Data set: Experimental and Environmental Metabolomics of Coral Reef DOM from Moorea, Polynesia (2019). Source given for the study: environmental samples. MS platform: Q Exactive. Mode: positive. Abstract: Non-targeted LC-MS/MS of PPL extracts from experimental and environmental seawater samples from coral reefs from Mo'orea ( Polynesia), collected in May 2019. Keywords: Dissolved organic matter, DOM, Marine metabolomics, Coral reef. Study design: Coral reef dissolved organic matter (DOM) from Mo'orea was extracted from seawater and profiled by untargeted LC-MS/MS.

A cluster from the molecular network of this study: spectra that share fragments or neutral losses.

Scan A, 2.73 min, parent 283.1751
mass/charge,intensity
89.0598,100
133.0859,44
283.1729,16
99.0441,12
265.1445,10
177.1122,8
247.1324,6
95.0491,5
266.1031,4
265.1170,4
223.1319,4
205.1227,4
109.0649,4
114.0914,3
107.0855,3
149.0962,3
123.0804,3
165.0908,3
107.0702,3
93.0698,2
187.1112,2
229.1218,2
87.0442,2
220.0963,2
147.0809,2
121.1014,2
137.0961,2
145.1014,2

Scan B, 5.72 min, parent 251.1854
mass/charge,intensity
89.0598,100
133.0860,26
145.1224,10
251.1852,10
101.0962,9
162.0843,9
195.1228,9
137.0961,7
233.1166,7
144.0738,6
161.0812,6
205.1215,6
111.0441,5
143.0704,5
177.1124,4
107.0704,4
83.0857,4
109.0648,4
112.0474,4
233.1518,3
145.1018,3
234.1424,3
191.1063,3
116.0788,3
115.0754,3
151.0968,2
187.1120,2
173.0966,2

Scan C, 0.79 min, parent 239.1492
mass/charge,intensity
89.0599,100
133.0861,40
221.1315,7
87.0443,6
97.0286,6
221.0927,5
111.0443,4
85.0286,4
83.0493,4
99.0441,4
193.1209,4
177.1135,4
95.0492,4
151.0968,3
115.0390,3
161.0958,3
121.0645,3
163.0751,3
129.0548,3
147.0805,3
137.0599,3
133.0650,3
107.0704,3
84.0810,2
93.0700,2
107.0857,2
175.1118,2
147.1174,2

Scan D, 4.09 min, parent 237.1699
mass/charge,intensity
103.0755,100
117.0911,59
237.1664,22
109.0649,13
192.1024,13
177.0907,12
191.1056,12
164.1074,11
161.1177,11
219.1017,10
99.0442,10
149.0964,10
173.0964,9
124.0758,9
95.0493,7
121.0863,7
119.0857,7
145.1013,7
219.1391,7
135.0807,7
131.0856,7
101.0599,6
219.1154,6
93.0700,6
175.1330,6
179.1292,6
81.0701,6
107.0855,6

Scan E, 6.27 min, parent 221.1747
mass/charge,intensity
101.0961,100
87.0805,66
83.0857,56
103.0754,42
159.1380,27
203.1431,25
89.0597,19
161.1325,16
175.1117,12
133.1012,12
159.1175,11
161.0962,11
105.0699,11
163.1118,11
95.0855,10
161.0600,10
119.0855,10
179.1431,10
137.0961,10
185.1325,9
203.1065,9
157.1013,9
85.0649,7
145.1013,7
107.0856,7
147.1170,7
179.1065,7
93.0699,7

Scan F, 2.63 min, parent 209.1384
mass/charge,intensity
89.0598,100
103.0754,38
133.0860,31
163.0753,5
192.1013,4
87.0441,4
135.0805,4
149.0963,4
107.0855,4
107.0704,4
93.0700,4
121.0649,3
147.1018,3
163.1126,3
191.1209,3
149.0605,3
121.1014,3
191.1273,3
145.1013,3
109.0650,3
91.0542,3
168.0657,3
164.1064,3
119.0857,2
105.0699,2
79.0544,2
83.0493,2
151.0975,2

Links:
A = C +C2H4O (44.0259)
C = F +CH2O (30.0108)
D = F +C2H4 (28.0315)
B = F +C3H6 (42.0470)
D = E +O (15.9952)

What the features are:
A: Fragments: 177.1122 C8H17O4+, 133.0859 C6H13O3+, 89.0598 C4H9O2+. Level 3: C12H26O7 | [M+H]+ | Hexaethylene glycol or isomer | OCCOCCOCCOCCOCCOCCO
C: Propagated from A (-C2H4O): C10H22O6 as [M+H]+.
F: Likely formula C9H20O5 ([M+H]+, ion C9H21O5+).
D: Likely formula C11H24O5 ([M+H]+, ion C11H25O5+).
B: Fragments: 145.1224 C8H17O2+, 133.0860 C6H13O3+, 101.0962 C6H13O+, 89.0598 C4H9O2+. C12H26O5, [M+H]+: Tetraethyleneglycol monobutyl ether or an isomer (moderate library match). CCCCOCCOCCOCCOCCO
E: Likely formula C11H24O4 ([M+H]+, ion C11H25O4+).
